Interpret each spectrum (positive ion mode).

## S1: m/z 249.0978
249.0980:39 "C11H13N4O3+ precursor"
232.0724:10 "C11H10N3O3+ (NH3 lost)"
224.0339:7
224.0103:6
221.1032:25 "C10H13N4O2+ (CO lost)"
206.0917:8 "C10H12N3O2+ (HNCO lost)"
204.0764:6 "C10H10N3O2+ (CH3NO lost)"
178.0968:16 "C9H12N3O+ (C2HNO2 lost)"
161.0953:5
152.0451:33 "C6H6N3O2+ (C5H7NO lost)"
124.0506:9 "C5H6N3O+"
109.0396:12 "C5H5N2O+"
104.0812:5
70.0657:100 "C4H8N+"
Call: Composition C11H13N4O3+; not identified further. Class: Carboxylic acids and derivatives. Estimated probability 0.98. Retention 0.6 min.

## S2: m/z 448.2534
176.1279:100 "C8H18NO3+"
158.1176:22 "C8H16NO2+"
143.0703:5 "C7H11O3+"
132.1019:35 "C6H14NO2+"
115.0755:36 "C6H11O2+"
113.0599:21 "C6H9O2+"
111.0444:6 "C6H7O2+"
97.0650:19 "C6H9O+"
95.0494:14 "C6H7O+"
89.0601:5 "C4H9O2+"
88.0762:7 "C4H10NO+"
83.0496:11 "C5H7O+"
71.0497:19 "C4H7O+"
69.0340:9 "C4H5O+"
Call: Composition C21H38NO9+; not identified further. Estimated probability 0.92. Retention 0.7 min.

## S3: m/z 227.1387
227.1391:48 "C11H19N2O3+ precursor"
221.8918:9
209.1282:24 "C11H17N2O2+ (H2O lost)"
181.1331:38 "C10H17N2O+ (CH2O2 lost)"
154.1223:6 "C9H16NO+ (C2H3NO2 lost)"
125.0707:7 "C6H9N2O+"
125.0426:4
114.0918:14 "C6H12NO+"
114.0547:10 "C5H8NO2+"
100.0757:8 "C5H10NO+"
86.0968:100 "C5H12N+"
86.0603:14 "C4H8NO+"
82.0655:31 "C5H8N+"
72.0812:11 "C4H10N+"
Call: Ion C11H19N2O3+, likely [M+H]+ of C11H18N2O3; structure open. Estimated probability 0.94. Retention 0.7 min.
Candidates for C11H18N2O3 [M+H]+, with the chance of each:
  CC(C)CC1NC(=O)C2C(O)CCN2C1=O 0.07
  cyclo(L-Leu-L-4-Hyp), CC(C)CC1NC(=O)C2CC(O)CN2C1=O 0.06
  CC(C)CC1N=C(O)C2CCC(O)N2C1=O 0.04
  something else 0.83

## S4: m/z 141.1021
141.1019:100 "C7H13N2O+ precursor"
131.9744:14
130.9819:32
126.0313:54
116.9661:13
113.9638:14
113.1075:59 "C6H13N2+ (CO lost)"
99.0557:67 "C4H7N2O+ (C3H6 lost)"
96.0810:10 "C6H10N+ (CH3NO lost)"
95.0857:19
82.0656:23 "C5H8N+ (C2H5NO lost)"
72.0813:74 "C4H10N+ (C3H3NO lost)"
70.0657:11 "C4H8N+ (C3H5NO lost)"
55.0549:20 "C4H7+ (C3H6N2O lost)"
Call: Ion C7H13N2O+, likely [M+H]+ of C7H12N2O; structure open. Estimated probability 0.92. Retention 0.7 min.
Candidates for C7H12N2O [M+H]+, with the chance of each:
  2-methyl-4-propan-2-yl-1,4-dihydroimidazol-5-one, CC1=NC(C(C)C)C(=O)N1 0.15
  2-propan-2-yl-2,4-dihydro-1H-pyrazin-3-one, CC(C)C1NC=CNC1=O 0.07
  something else 0.78

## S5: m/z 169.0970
169.0973:22 "C8H13N2O2+ precursor"
141.1379:10
141.1021:85 "C7H13N2O+ (CO lost)"
124.1121:30
113.1074:100 "C6H13N2+ (C2O2 lost)"
109.0651:6 "C7H9O+ (CH4N2O lost)"
99.0556:38 "C4H7N2O+ (C4H6O lost)"
96.0811:7 "C6H10N+ (C2H3NO2 lost)"
86.0967:5 "C5H12N+ (C3HNO2 lost)"
82.0655:13 "C5H8N+ (C3H5NO2 lost)"
81.0704:4 "C6H9+ (C2H4N2O2 lost)"
72.0813:49 "C4H10N+ (C4H3NO2 lost)"
70.0657:38 "C4H8N+ (C4H5NO2 lost)"
55.0548:6 "C4H7+"
Call: Composition C8H13N2O2+; not identified further. Estimated probability 1.00. Retention 0.7 min.
Candidates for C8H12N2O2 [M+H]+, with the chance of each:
  Cyclo-(dehydroAla-l-Val), C=C1NC(=O)C(C(C)C)NC1=O 0.35
  3-(2-methylpropylidene)piperazine-2,5-dione, CC(C)C=C1NC(=O)CNC1=O 0.05
  Cyclo(-Ala-Pro), CC1N=C(O)C2CCCN2C1=O 0.03
  something else 0.57

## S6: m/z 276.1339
259.1072:23 "C14H15N2O3+ (NH3 lost)"
231.1124:42 "C13H15N2O2+ (CH3NO lost)"
186.0911:10 "C12H12NO+ (C2H6N2O2 lost)"
120.0809:100 "C8H10N+"
84.0448:25 "C4H6NO+"
74.0969:5 "C4H12N+"
Call: Composition C14H18N3O3+; not identified further. Estimated probability 1.00. Retention 0.8 min.
Candidates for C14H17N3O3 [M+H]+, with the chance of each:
  Cyclo(S-Phe-S-Gln), NC(=O)CCC1NC(=O)C(Cc2ccccc2)NC1=O 0.30
  something else 0.70

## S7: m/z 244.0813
202.0696:7
199.1075:6
184.0602:9 "C8H10NO4+ (C2H4O2 lost)"
166.0500:11 "C8H8NO3+ (C2H6O3 lost)"
160.0602:8 "C6H10NO4+ (C4H4O2 lost)"
142.0499:48 "C6H8NO3+"
125.0233:100 "C6H5O3+"
124.0393:73 "C6H6NO2+"
114.0549:19 "C5H8NO2+"
112.0396:20 "C5H6NO2+"
98.0604:39 "C5H8NO+"
96.0446:46 "C5H6NO+"
72.0447:13 "C3H6NO+"
60.0450:35 "C2H6NO+"
Call: Composition C10H14NO6+; not identified further. Estimated probability 1.00. Retention 0.8 min.

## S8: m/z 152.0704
152.0703:19 "C8H10NO2+ precursor"
135.0439:92 "C8H7O2+ (NH3 lost)"
134.0600:12 "C8H8NO+ (H2O lost)"
110.0602:37 "C6H8NO+ (C2H2O lost)"
107.0493:100 "C7H7O+ (CH3NO lost)"
106.0654:2
95.0494:44 "C6H7O+ (C2H3NO lost)"
79.0547:10 "C6H7+ (C2H3NO2 lost)"
Call: Composition C8H10NO2+; not identified further. Estimated probability 1.00. Retention 0.8 min.

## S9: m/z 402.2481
176.1279:100 "C8H18NO3+"
158.1175:74 "C8H16NO2+"
132.1019:31 "C6H14NO2+"
115.0755:54 "C6H11O2+"
114.0914:6 "C6H12NO+"
113.0598:70 "C6H9O2+"
100.0761:12 "C5H10NO+"
97.0651:37 "C6H9O+"
95.0493:13 "C6H7O+"
88.0760:6 "C4H10NO+"
73.0653:5 "C4H9O+"
71.0497:32 "C4H7O+"
69.0704:44 "C5H9+"
67.0549:11 "C5H7+"
Call: Composition C20H36NO7+; not identified further. Estimated probability 0.96. Retention 0.9 min.

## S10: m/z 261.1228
261.1229:52 "C14H17N2O3+ precursor"
233.1283:9 "C13H17N2O2+ (CO lost)"
197.1278:29
188.1073:5 "C12H14NO+ (C2H3NO2 lost)"
169.1328:4
162.9642:3
155.0811:19 "C7H11N2O2+ from *C1N=C(O)C2CCCN2C1=O"
154.0732:12 "C7H10N2O2+•"
147.0443:8 "C9H7O2+"
136.0756:82 "C8H10NO+ tyrosine immonium"
119.0491:4 "C8H7O+"
107.0494:37 "C7H7O+ hydroxybenzyl"
98.0602:11 "C5H8NO+"
70.0657:100 "C4H8N+ pyrrolinium (proline/pyrrolidine immonium)"
Call: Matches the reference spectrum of cyclo(tyrosyl-prolyl). Formula C14H16N2O3, ion [M+H]+, structure O=C1C(Cc2ccc(O)cc2)N=C(O)C2CCCN12. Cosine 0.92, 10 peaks. Retention 0.9 min.

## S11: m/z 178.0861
178.0861:12 "C10H12NO2+ precursor"
160.0755:100 "C10H10NO+ (H2O lost)"
150.0911:3
142.0650:8 "C10H8N+ (2 H2O lost)"
132.0807:41 "C9H10N+ (CH2O2 lost)"
132.0443:21 "C8H6NO+ (C2H6O lost)"
120.0810:2
118.0652:7 "C8H8N+ (C2H4O2 lost)"
106.0651:2
88.0220:9
Call: Ion C10H12NO2+, likely [M+H]+ of C10H11NO2; structure open. Estimated probability 0.90. Retention 0.9 min.
Candidates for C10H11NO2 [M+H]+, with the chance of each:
  3-(2-hydroxyethyl)-1,3-dihydroindol-2-one, O=C1Nc2ccccc2C1CCO 0.09
  3-hydroxy-1,3,4,5-tetrahydro-1-benzazepin-2-one, O=C1Nc2ccccc2CCC1O 0.08
  3a-Hydroxyfuroindoline, OC12CCOC1Nc1ccccc12 0.04
  CC1c2ccccc2NC(=O)C1O (in silico) 0.03
  something else 0.76

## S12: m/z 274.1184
274.1220:6 "C14H16N3O3+ precursor"
256.1073:17
228.1124:5
175.0867:4 "C10H11N2O+ (C4H5NO2 lost)"
157.0760:6 "C10H9N2+"
146.0597:9 "C9H8NO+"
141.0654:4 "C6H9N2O2+"
134.0597:6 "C8H8NO+"
130.0651:100 "C9H8N+"
129.0656:10 "C5H9N2O2+"
126.0550:4 "C6H8NO2+"
113.0710:6 "C5H9N2O+"
98.0601:4 "C5H8NO+"
74.0970:28
Call: Ion C14H16N3O3+, likely [M+H]+ of C14H15N3O3; structure open. Estimated probability 0.96. Retention 0.9 min.
Candidates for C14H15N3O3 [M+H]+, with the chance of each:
  CC1NC(=O)C2CC3(O)c4ccccc4NC3N2C1=O 0.34
  CN1CC(=O)N2C3Nc4ccccc4C3C(O)C2C1=O 0.04
  something else 0.62

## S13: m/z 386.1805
144.0655:13 "C6H10NO3+"
126.0550:78 "C6H8NO2+"
113.0599:6 "C6H9O2+"
98.0603:100 "C5H8NO+"
97.0653:3
95.0495:10 "C6H7O+"
81.0342:6 "C5H5O+"
74.0969:4 "C4H12N+"
70.0656:16 "C4H8N+"
69.0340:4
55.0549:14 "C4H7+"
Call: Composition C18H28NO8+; not identified further. Estimated probability 0.99. Retention 0.9 min.

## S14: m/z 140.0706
140.0703:25 "C7H10NO2+ precursor"
122.0604:6 "C7H8NO+ (H2O lost)"
116.9660:73
113.0600:11 "C6H9O2+ (HCN lost)"
112.1123:9
112.0759:100 "C6H10NO+ (CO lost)"
111.9685:5
95.0496:28 "C6H7O+ (CH3NO lost)"
94.0653:12 "C6H8N+ (CH2O2 lost)"
84.0811:9 "C5H10N+ (C2O2 lost)"
80.9455:16
69.0705:30 "C5H9+ (C2HNO2 lost)"
69.0341:49 "C4H5O+ (C3H5NO lost)"
67.0548:28 "C5H7+ (C2H3NO2 lost)"
Call: Composition C7H10NO2+; not identified further. Estimated probability 1.00. Retention 1.0 min.
Candidates, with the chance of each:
  5-methyl-6-oxopiperidine-2-carboxylic acid, CC1CCC(C(=O)O)NC1=O as [M+H-H2O]+ 0.05
  3,5-dimethyl-3H-pyridine-2,6-dione, CC1=CC(C)C(=O)NC1=O as [M+H]+ 0.03
  CCC1=C(C)C(=O)NC1=O as [M+H]+ 0.03
  something else 0.89

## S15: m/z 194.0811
188.9246:5
170.9734:5
164.1071:3
152.0704:81 "C8H10NO2+ (C2H2O lost)"
149.0596:7 "C9H9O2+ (CH3NO lost)"
141.9704:5
135.0915:6
135.0440:27 "C8H7O2+ (C2H5NO lost)"
134.0600:100 "C8H8NO+ (C2H4O2 lost)"
107.0496:14 "C7H7O+ (C3H5NO2 lost)"
Call: Ion C10H12NO3+, likely [M+H]+ of C10H11NO3; structure open. Estimated probability 0.95. Retention 1.0 min.
Candidates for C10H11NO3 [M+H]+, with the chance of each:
  N-[2-(4-Hydroxyphenyl)-2-oxoethyl]acetamide, CC(=O)NCC(=O)c1ccc(O)cc1 0.19
  N-acetyl-2-(4-hydroxyphenyl)acetamide, CC(=O)NC(=O)Cc1ccc(O)cc1 0.03
  something else 0.78

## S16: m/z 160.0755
160.0755:100 "C10H10NO+ precursor"
145.0522:2
142.0648:11 "C10H8N+ (H2O lost)"
132.0806:32 "C9H10N+ (CO lost)"
132.0442:17 "C8H6NO+ (C2H4 lost)"
131.9743:3
118.1225:3
118.0652:11 "C8H8N+ (C2H2O lost)"
115.0540:4 "C9H7+ (CH3NO lost)"
113.9639:3
72.9376:2
72.0809:4
56.9353:2
55.9349:5
Call: Composition C10H10NO+; not identified further. Estimated probability 1.00. Retention 1.1 min.

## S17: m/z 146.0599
146.0599:100 "C9H8NO+ precursor"
128.0494:30 "C9H6N+ (H2O lost)"
118.0652:14 "C8H8N+ (CO lost)"
91.9601:2
91.0547:5 "C7H7+ (C2HNO lost)"
90.9480:4
90.0342:3 "C6H4N+ (C3H4O lost)"
72.9374:2
57.0705:2
55.9349:7
55.9021:1
Call: Composition C9H8NO+; not identified further. Estimated probability 1.00. Retention 1.1 min.

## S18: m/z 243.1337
225.1589:4
221.0645:6
211.1076:3
201.1231:100 "C9H17N2O3+ (C2H2O lost)"
197.1286:3
195.0917:7
183.1127:7 "C9H15N2O2+ (C2H4O2 lost)"
173.1282:51 "C8H17N2O2+ (C3H2O2 lost)"
169.0968:3
155.1176:7 "C8H15N2O+ (C3H4O3 lost)"
128.1068:3
87.0556:6 "C3H7N2O+"
86.0969:37 "C5H12N+"
60.0450:7 "C2H6NO+"
Call: Composition C11H19N2O4+; not identified further. Class: Carboxylic acids and derivatives. Estimated probability 0.99. Retention 1.1 min.

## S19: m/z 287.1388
287.1380:23 "C16H19N2O3+ precursor"
269.1284:100 "C16H17N2O2+ (H2O lost)"
269.0966:6
251.1178:15 "C16H15N2O+ (2 H2O lost)"
233.1074:6 "C16H13N2+ (3 H2O lost)"
209.1076:13 "C14H13N2+ (C2H6O3 lost)"
208.0990:9
131.0298:5
112.0830:4
74.0967:6 "C4H12N+"
Call: Ion C16H19N2O3+, likely [M+H]+ of C16H18N2O3; structure open. Class: Harmala alkaloids. Estimated probability 0.99. Retention 1.1 min.
Candidates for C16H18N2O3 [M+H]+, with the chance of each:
  OCC(O)C(O)CCc1nccc2c1[nH]c1ccccc12 (in silico) 0.11
  something else 0.89

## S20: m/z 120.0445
120.0445:78 "C7H6NO+ precursor"
110.0603:3
92.0498:100 "C6H6N+ (CO lost)"
65.0391:20 "C5H5+ (C2HNO lost)"
Call: Ion C7H6NO+, likely [M+H]+ of C7H5NO; structure open. Estimated probability 0.98. Retention 1.1 min.
Candidates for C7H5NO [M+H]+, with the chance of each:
  2-Hydroxybenzonitrile, N#Cc1ccccc1O 0.41
  4-Hydroxybenzonitrile, N#Cc1ccc(O)cc1 0.04
  Anthranil, c1ccc2nocc2c1 0.03
  something else 0.52

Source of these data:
Organism: Streptomyces sp.
Instrument: Q Exactive HF
Title: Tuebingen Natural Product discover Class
